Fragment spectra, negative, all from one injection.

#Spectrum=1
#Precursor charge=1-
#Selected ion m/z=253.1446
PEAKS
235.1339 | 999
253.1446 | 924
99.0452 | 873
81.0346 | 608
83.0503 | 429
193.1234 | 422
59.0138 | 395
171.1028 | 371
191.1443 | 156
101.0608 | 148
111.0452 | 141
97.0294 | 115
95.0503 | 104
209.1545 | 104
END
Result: Ion formula C14H21O4-; adduct and structure open. (p = 1.00). CE 27.5.

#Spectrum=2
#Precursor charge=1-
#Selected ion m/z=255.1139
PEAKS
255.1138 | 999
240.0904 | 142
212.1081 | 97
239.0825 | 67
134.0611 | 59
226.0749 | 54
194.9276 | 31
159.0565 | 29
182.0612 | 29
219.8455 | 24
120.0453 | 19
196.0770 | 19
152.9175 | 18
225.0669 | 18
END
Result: Likely formula C15H16N2O2 ([M-H]-, ion C15H15N2O2-). (p = 0.97). CE 27.5.

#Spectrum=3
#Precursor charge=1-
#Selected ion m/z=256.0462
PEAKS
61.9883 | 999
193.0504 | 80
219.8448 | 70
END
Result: Ion formula C10H10NO7-; adduct and structure open. (p = 0.91). CE 27.5.

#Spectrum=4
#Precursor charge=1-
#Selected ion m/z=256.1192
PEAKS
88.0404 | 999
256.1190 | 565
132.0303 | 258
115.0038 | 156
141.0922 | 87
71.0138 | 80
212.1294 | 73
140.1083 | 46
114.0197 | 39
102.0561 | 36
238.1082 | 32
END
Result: Likely formula C12H19NO5 ([M-H]-, ion C12H18NO5-). Likely class: Carboxylic acids and derivatives. (p = 0.99). CE 27.5.

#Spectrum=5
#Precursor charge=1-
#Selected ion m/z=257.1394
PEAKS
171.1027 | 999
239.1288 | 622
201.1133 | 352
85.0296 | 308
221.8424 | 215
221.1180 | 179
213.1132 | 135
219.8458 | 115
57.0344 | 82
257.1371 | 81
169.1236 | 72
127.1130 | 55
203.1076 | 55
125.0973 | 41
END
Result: Likely formula C13H22O5 ([M-H]-, ion C13H21O5-). (p = 0.96). CE 27.5.

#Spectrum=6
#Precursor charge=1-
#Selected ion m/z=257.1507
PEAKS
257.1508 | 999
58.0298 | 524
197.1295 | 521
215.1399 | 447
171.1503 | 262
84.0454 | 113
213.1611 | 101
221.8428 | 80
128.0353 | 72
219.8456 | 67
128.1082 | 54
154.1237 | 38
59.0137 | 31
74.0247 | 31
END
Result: Ion formula C12H21N2O4-; adduct and structure open. Likely class: Carboxylic acids and derivatives. (p = 1.00). CE 27.5.

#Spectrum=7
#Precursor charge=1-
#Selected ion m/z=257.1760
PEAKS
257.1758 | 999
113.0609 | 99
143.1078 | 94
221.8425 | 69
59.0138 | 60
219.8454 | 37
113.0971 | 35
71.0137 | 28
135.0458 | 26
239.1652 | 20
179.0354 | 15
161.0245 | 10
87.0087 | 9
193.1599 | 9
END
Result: Likely formula C14H26O4 ([M-H]-, ion C14H25O4-). Likely class: Fatty Acyls. (p = 0.98). CE 27.5.

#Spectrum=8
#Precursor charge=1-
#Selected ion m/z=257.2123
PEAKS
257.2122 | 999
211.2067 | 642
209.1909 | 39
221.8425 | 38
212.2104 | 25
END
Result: Ion formula C15H29O3-; adduct and structure open. Likely class: Fatty Acyls. (p = 1.00). CE 27.5.

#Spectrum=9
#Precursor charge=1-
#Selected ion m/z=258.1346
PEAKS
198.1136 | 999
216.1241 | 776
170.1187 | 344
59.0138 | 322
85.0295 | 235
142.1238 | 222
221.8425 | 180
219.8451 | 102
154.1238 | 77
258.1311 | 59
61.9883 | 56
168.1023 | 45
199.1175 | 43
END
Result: Best ion formula, uncertain: C12H20NO5-. (p = 0.79). CE 27.5.

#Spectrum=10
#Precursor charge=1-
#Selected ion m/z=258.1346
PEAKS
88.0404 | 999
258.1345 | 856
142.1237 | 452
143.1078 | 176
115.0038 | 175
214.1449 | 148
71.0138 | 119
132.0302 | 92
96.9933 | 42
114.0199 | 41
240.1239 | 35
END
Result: Ion formula C12H20NO5-; adduct and structure open. Likely class: Carboxylic acids and derivatives. (p = 1.00). CE 27.5.

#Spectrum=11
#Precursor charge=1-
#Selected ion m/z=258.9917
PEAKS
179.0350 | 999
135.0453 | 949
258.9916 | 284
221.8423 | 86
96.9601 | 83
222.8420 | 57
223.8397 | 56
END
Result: Likely formula C9H8O7S ([M-H]-, ion C9H7O7S-). Likely class: Cinnamic acids and derivatives. (p = 0.96). CE 27.5.
Structure candidates for C9H8O7S [M-H]-, most likely first: caffeic acid 3-sulfate, O=C(O)C=Cc1ccc(O)c(OS(=O)(=O)O)c1, p=0.12 | Caffeic acid 4-O-sulfate, O=C(O)C=Cc1ccc(OS(=O)(=O)O)c(O)c1, p=0.11 | something else, p=0.77

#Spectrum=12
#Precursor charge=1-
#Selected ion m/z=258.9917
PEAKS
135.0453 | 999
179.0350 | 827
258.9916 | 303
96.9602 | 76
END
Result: Likely formula C9H8O7S ([M-H]-, ion C9H7O7S-). Likely class: Cinnamic acids and derivatives. (p = 0.98). CE 27.5.
Structure candidates for C9H8O7S [M-H]-, most likely first: caffeic acid 3-sulfate, O=C(O)C=Cc1ccc(O)c(OS(=O)(=O)O)c1, p=0.12 | Caffeic acid 4-O-sulfate, O=C(O)C=Cc1ccc(OS(=O)(=O)O)c(O)c1, p=0.11 | something else, p=0.77

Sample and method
Study organism: Sagittaria trifolia
MS platform: Q Exactive
Study: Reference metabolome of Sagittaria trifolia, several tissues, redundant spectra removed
